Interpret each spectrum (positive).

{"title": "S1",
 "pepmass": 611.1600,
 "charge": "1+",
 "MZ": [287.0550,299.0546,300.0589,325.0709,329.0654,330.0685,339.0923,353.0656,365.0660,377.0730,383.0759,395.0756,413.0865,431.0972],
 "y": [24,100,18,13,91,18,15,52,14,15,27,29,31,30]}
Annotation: The ion is C27H31O16+. Likely class: Flavonoids. Observed at 116 s.
Peaks:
- 431.0972: C21H19O10+
- 413.0865: C21H17O9+
- 383.0759: C20H15O8+
- 377.0730: C14H17O12+
- 353.0656: C19H13O7+
- 339.0923: C12H19O11+
- 329.0654: C17H13O7+
- 325.0709: C18H13O6+
- 299.0546: C16H11O6+
- 287.0550: C15H11O6+

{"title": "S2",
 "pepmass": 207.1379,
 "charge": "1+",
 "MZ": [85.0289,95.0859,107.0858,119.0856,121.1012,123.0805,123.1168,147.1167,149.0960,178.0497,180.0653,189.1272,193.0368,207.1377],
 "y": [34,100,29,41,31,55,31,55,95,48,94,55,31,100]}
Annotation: The ion is C13H19O2+. Observed at 123 s.
Possible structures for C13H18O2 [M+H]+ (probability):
- 4-Oxo-b-ionone, CC(=O)C=CC1=C(C)C(=O)CCC1(C)C: 0.08
- 3,5,5-trimethyl-4-[(E)-3-oxobut-1-enyl]cyclohex-2-en-1-one, CC(=O)C=CC1C(C)=CC(=O)CC1(C)C: 0.05
- none of these: 0.87
Peaks:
- 207.1377: precursor
- 189.1272: C13H17O+ (loss of H2O)
- 149.0960: C10H13O+ (loss of C3H6O)
- 147.1167: C11H15+ (loss of C2H4O2)
- 123.1168: C9H15+ (loss of C4H4O2)
- 123.0805: C8H11O+ (loss of C5H8O)
- 121.1012: C9H13+ (loss of C4H6O2)
- 119.0856: C9H11+ (loss of C4H8O2)
- 107.0858: C8H11+
- 95.0859: C7H11+
- 85.0289: C4H5O2+

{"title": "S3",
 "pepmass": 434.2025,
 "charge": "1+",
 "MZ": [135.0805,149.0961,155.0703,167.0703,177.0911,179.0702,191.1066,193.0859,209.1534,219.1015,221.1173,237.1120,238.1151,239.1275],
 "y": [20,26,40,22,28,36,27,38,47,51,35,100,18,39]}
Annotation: Likely formula C19H28O10 ([M+NH4]+, ion C19H32NO10+). Observed at 115 s.
Peaks:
- 239.1275: C13H19O4+
- 237.1120: C13H17O4+
- 221.1173: C13H17O3+
- 219.1015: C13H15O3+
- 209.1534: C13H21O2+
- 193.0859: C11H13O3+
- 191.1066: C12H15O2+
- 179.0702: C10H11O3+
- 177.0911: C11H13O2+
- 167.0703: C9H11O3+
- 155.0703: C8H11O3+
- 149.0961: C10H13O+
- 135.0805: C9H11O+

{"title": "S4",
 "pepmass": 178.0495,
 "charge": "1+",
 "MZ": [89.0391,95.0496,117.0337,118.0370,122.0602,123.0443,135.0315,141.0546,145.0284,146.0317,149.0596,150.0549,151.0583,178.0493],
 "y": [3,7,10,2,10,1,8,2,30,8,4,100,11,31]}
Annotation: The ion is C9H8NO3+. Observed at 125 s.
Peaks:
- 178.0493: precursor
- 150.0549: C8H8NO2+ (loss of CO)
- 122.0602: C7H8NO+ (loss of C2O2)
- 117.0337: C8H5O+ (loss of CH3NO2)
- 95.0496: C6H7O+ (loss of C3HNO2)

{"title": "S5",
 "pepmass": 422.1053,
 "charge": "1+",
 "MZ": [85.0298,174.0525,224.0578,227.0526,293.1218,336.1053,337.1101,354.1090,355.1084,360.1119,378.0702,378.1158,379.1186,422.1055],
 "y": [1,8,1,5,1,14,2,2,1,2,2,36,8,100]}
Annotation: Likely formula C17H21NO10 ([M+Na]+, ion C17H21NNaO10+). Observed at 117 s.
Possible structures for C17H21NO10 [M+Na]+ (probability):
- CC(=O)Nc1ccc(OC2OC(COC(=O)CC(=O)O)C(O)C(O)C2O)cc1 (in silico): 0.07
- O=C(O)CC(=O)OCC1OC(Oc2cc3c(cc2O)NCC3)C(O)C(O)C1O (in silico): 0.03
- none of these: 0.90
Peaks:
- 422.1055: precursor
- 378.1158: C16H21NNaO8+ (loss of CO2)
- 336.1053: C14H19NNaO7+ (loss of C3H2O3)
- 227.0526: C8H12NaO6+
- 174.0525: C8H9NNaO2+

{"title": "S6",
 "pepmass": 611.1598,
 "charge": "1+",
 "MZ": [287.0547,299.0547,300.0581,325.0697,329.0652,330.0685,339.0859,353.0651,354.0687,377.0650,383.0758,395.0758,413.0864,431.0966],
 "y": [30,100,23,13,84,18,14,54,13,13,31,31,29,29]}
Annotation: The ion is C27H31O16+. Observed at 123 s.
Peaks:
- 431.0966: C21H19O10+
- 413.0864: C21H17O9+
- 383.0758: C20H15O8+
- 353.0651: C19H13O7+
- 339.0859: C19H15O6+
- 329.0652: C17H13O7+
- 325.0697: C18H13O6+
- 299.0547: C16H11O6+
- 287.0547: C15H11O6+

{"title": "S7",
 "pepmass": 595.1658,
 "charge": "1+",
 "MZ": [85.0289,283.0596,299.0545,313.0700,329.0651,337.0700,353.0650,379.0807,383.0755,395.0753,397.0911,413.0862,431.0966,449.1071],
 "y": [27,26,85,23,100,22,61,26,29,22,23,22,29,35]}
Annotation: Level 3: related to the [M+H]+ ion of isovitexin 2''-O-rhamnoside, CC1OC(OC2C(c3c(O)cc4oc(-c5ccc(O)cc5)cc(=O)c4c3O)OC(CO)C(O)C2O)C(O)C(O)C1O, with +O (+15.9949 Da). Formula C27H30O15, [M+H]+. Likely change: an extra oxygen (hydroxylated or oxidized form). The link is tentative. Observed at 127 s.
Peaks:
- 449.1071: C21H21O11+
- 431.0966: C21H19O10+
- 413.0862: C21H17O9+
- 397.0911: C21H17O8+
- 383.0755: C20H15O8+
- 353.0650: C19H13O7+
- 337.0700: C19H13O6+
- 329.0651: C17H13O7+
- 313.0700: C17H13O6+
- 299.0545: C16H11O6+
- 283.0596: C16H11O5+
- 85.0289: C4H5O2+

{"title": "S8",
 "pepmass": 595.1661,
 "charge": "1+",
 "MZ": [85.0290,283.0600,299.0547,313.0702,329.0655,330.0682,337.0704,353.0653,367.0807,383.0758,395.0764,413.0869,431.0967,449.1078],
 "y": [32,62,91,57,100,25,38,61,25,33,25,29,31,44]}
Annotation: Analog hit: Neoeriocitrin | CC1OC(OC2C(Oc3cc(O)c4c(c3)OC(c3ccc(O)c(O)c3)CC4=O)OC(CO)C(O)C2O)C(O)C(O)C1O | [M+H-H2O]+ | delta +15.9949 | +O. Ion formula C27H31O15+. Probably an extra oxygen (hydroxylated or oxidized form); the site is not known. Treat the relationship as a lead only. Observed at 115 s.
Peaks:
- 449.1078: C21H21O11+
- 431.0967: C21H19O10+
- 413.0869: C21H17O9+
- 383.0758: C20H15O8+
- 367.0807: C20H15O7+
- 353.0653: C19H13O7+
- 337.0704: C19H13O6+
- 329.0655: C17H13O7+
- 313.0702: C17H13O6+
- 299.0547: C16H11O6+
- 283.0600: C16H11O5+
- 85.0290: C4H5O2+

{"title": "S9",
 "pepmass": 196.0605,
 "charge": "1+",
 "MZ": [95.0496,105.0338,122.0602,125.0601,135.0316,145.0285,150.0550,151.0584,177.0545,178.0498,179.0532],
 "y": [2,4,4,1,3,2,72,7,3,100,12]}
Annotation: The ion is C9H10NO4+. May be an in-source fragment. Observed at 114 s.
Peaks:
- 178.0498: C9H8NO3+ (loss of H2O)
- 150.0550: C8H8NO2+ (loss of CH2O2)
- 122.0602: C7H8NO+ (loss of C2H2O3)

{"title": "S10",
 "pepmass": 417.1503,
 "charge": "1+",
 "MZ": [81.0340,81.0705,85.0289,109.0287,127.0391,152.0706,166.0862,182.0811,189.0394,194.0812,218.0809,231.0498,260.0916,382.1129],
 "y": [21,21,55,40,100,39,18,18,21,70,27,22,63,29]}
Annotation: Likely formula C17H21NO10 ([M+NH4]+, ion C17H25N2O10+). Observed at 120 s.
Possible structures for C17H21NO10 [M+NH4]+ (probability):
- O=C(O)CC(=O)OCC1OC(N2C(=O)C3CC=CCC3C2=O)C(O)C(O)C1O (in silico): 0.12
- none of these: 0.88
Peaks:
- 382.1129: C17H20NO9+ (loss of H2O + NH3)
- 260.0916: C14H14NO4+
- 231.0498: C9H11O7+
- 218.0809: C12H12NO3+
- 194.0812: C10H12NO3+
- 189.0394: C7H9O6+
- 182.0811: C9H12NO3+
- 166.0862: C9H12NO2+
- 152.0706: C8H10NO2+
- 127.0391: C6H7O3+
- 109.0287: C6H5O2+
- 85.0289: C4H5O2+
- 81.0705: C6H9+
- 81.0340: C5H5O+

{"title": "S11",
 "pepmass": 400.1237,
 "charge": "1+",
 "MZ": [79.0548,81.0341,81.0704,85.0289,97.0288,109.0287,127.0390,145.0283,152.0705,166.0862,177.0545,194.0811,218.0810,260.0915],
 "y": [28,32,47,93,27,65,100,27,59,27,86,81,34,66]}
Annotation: The ion is C17H22NO10+. Observed at 119 s.
Peaks:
- 260.0915: C14H14NO4+
- 218.0810: C12H12NO3+
- 194.0811: C10H12NO3+
- 177.0545: C10H9O3+
- 166.0862: C9H12NO2+
- 152.0705: C8H10NO2+
- 145.0283: C9H5O2+
- 127.0390: C6H7O3+
- 109.0287: C6H5O2+
- 97.0288: C5H5O2+
- 85.0289: C4H5O2+
- 81.0704: C6H9+
- 81.0341: C5H5O+
- 79.0548: C6H7+

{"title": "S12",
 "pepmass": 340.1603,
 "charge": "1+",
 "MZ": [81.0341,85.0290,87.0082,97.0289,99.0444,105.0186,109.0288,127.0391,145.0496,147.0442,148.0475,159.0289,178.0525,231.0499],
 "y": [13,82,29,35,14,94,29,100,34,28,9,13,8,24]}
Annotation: Likely formula C13H22O9 ([M+NH4]+, ion C13H26NO9+). Observed at 116 s.
Peaks:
- 159.0289: C6H7O5+
- 147.0442: C9H7O2+
- 145.0496: C6H9O4+
- 127.0391: C6H7O3+
- 109.0288: C6H5O2+
- 105.0186: C3H5O4+
- 99.0444: C5H7O2+
- 97.0289: C5H5O2+
- 87.0082: C3H3O3+
- 85.0290: C4H5O2+
- 81.0341: C5H5O+

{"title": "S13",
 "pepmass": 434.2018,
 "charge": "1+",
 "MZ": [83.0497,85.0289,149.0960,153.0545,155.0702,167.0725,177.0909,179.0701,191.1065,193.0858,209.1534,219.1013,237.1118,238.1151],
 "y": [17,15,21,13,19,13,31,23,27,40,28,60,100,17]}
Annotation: Likely formula C19H28O10 ([M+NH4]+, ion C19H32NO10+). Observed at 122 s.
Peaks:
- 237.1118: C13H17O4+
- 219.1013: C13H15O3+
- 209.1534: C13H21O2+
- 193.0858: C11H13O3+
- 191.1065: C12H15O2+
- 179.0701: C10H11O3+
- 177.0909: C11H13O2+
- 167.0725: C12H9N+•
- 155.0702: C8H11O3+
- 153.0545: C8H9O3+
- 149.0960: C10H13O+
- 85.0289: C4H5O2+
- 83.0497: C5H7O+

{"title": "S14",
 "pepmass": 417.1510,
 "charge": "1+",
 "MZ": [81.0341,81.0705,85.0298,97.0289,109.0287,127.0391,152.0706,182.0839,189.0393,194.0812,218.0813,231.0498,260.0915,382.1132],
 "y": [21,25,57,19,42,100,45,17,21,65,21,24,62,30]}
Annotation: Likely formula C17H21NO10 ([M+NH4]+, ion C17H25N2O10+). Observed at 114 s.
Possible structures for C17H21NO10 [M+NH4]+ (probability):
- O=C(O)CC(=O)OCC1OC(N2C(=O)C3CC=CCC3C2=O)C(O)C(O)C1O (in silico): 0.12
- none of these: 0.88
Peaks:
- 382.1132: C17H20NO9+ (loss of H2O + NH3)
- 260.0915: C14H14NO4+
- 231.0498: C9H11O7+
- 218.0813: C12H12NO3+
- 194.0812: C10H12NO3+
- 189.0393: C7H9O6+
- 182.0839: C12H10N2+•
- 152.0706: C8H10NO2+
- 127.0391: C6H7O3+
- 109.0287: C6H5O2+
- 97.0289: C5H5O2+
- 81.0705: C6H9+
- 81.0341: C5H5O+

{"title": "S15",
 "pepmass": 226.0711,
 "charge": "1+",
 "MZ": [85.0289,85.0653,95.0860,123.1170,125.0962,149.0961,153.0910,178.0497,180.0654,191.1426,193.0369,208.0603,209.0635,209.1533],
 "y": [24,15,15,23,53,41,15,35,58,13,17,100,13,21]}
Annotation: Likely formula C10H11NO5 ([M+H]+, ion C10H12NO5+). Observed at 115 s.
Possible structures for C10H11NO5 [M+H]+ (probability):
- HM2BOA, COc1ccc2c(c1OC)OC(O)C(=O)N2: 0.35
- COc1c(CO)ccc2c1OC(O)C(=O)N2: 0.06
- 7-amino-3-hydroxy-4,6-dimethoxy-3H-2-benzofuran-1-one, COc1cc(OC)c2c(c1N)C(=O)OC2O: 0.05
- none of these: 0.54
Peaks:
- 208.0603: C10H10NO4+ (loss of H2O)
- 193.0369: C9H7NO4+•
- 180.0654: C9H10NO3+ (loss of CH2O2)
- 178.0497: C9H8NO3+ (loss of CH4O2)
- 95.0860: C7H11+
- 85.0653: C5H9O+
- 85.0289: C4H5O2+

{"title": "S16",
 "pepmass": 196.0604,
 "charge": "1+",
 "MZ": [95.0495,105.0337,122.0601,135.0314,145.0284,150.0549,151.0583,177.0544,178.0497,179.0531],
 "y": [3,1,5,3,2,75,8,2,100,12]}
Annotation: The ion is C9H10NO4+. May be an in-source fragment. Observed at 119 s.
Peaks:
- 178.0497: C9H8NO3+ (loss of H2O)
- 150.0549: C8H8NO2+ (loss of CH2O2)
- 122.0601: C7H8NO+ (loss of C2H2O3)

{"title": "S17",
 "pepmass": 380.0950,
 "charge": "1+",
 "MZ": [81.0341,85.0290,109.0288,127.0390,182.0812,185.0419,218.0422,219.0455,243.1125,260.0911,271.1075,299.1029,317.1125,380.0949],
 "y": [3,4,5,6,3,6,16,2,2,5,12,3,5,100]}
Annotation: Likely formula C15H19NO9 ([M+Na]+, ion C15H19NNaO9+). Observed at 117 s.
Possible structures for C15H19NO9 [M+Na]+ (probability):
- cyclo-dopa 5-O-glucoside, O=C(O)C1Cc2cc(OC3OC(CO)C(O)C(O)C3O)c(O)cc2N1: 0.06
- HMBOA + O-Hex, COc1ccc2c(c1)OC(OC1OC(CO)C(O)C(O)C1O)C(=O)N2: 0.04
- none of these: 0.90
Peaks:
- 380.0949: precursor
- 218.0422: C9H9NNaO4+
- 185.0419: C6H10NaO5+
- 182.0812: C9H12NO3+
- 127.0390: C6H7O3+
- 109.0288: C6H5O2+
- 85.0290: C4H5O2+
- 81.0341: C5H5O+

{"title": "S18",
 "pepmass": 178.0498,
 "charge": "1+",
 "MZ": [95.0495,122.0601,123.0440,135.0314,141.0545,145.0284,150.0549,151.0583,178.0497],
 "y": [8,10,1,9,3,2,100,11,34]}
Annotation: The ion is C9H8NO3+. May be an in-source fragment. Observed at 119 s.
Peaks:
- 178.0497: precursor
- 150.0549: C8H8NO2+ (loss of CO)
- 122.0601: C7H8NO+ (loss of C2O2)
- 95.0495: C6H7O+ (loss of C3HNO2)

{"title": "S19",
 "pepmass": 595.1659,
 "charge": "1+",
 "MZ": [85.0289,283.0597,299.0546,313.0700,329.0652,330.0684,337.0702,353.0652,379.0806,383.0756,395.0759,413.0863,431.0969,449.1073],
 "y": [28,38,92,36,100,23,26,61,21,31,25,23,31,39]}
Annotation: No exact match. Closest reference: Neoeriocitrin, CC1OC(OC2C(Oc3cc(O)c4c(c3)OC(c3ccc(O)c(O)c3)CC4=O)OC(CO)C(O)C2O)C(O)C(O)C1O ([M+H-H2O]+ 579.1708), shifted by +15.9949 (+O). Ion formula C27H31O15+. Likely change: an extra oxygen (hydroxylated or oxidized form). The link is tentative. Observed at 121 s.
Peaks:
- 449.1073: C21H21O11+
- 431.0969: C21H19O10+
- 413.0863: C21H17O9+
- 383.0756: C20H15O8+
- 353.0652: C19H13O7+
- 337.0702: C19H13O6+
- 329.0652: C17H13O7+
- 313.0700: C17H13O6+
- 299.0546: C16H11O6+
- 283.0597: C16H11O5+
- 85.0289: C4H5O2+

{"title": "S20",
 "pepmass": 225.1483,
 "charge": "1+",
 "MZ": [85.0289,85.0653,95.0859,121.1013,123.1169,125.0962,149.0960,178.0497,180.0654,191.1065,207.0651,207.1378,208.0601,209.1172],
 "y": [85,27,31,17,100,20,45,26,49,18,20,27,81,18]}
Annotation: Likely formula C13H20O3 ([M+H]+, ion C13H21O3+). Observed at 123 s.
Peaks:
- 209.1172: C12H17O3+ (loss of CH4)
- 207.1378: C13H19O2+ (loss of H2O)
- 191.1065: C12H15O2+ (loss of CH6O)
- 149.0960: C10H13O+ (loss of C3H8O2)
- 125.0962: C8H13O+
- 123.1169: C9H15+
- 121.1013: C9H13+
- 95.0859: C7H11+
- 85.0653: C5H9O+
- 85.0289: C4H5O2+

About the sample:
Source: Zea mays
Instrument: Q-Exactive
Method: Q-Exactive LC-MS/MS
Health: healthy
Project: 3D-Maize I
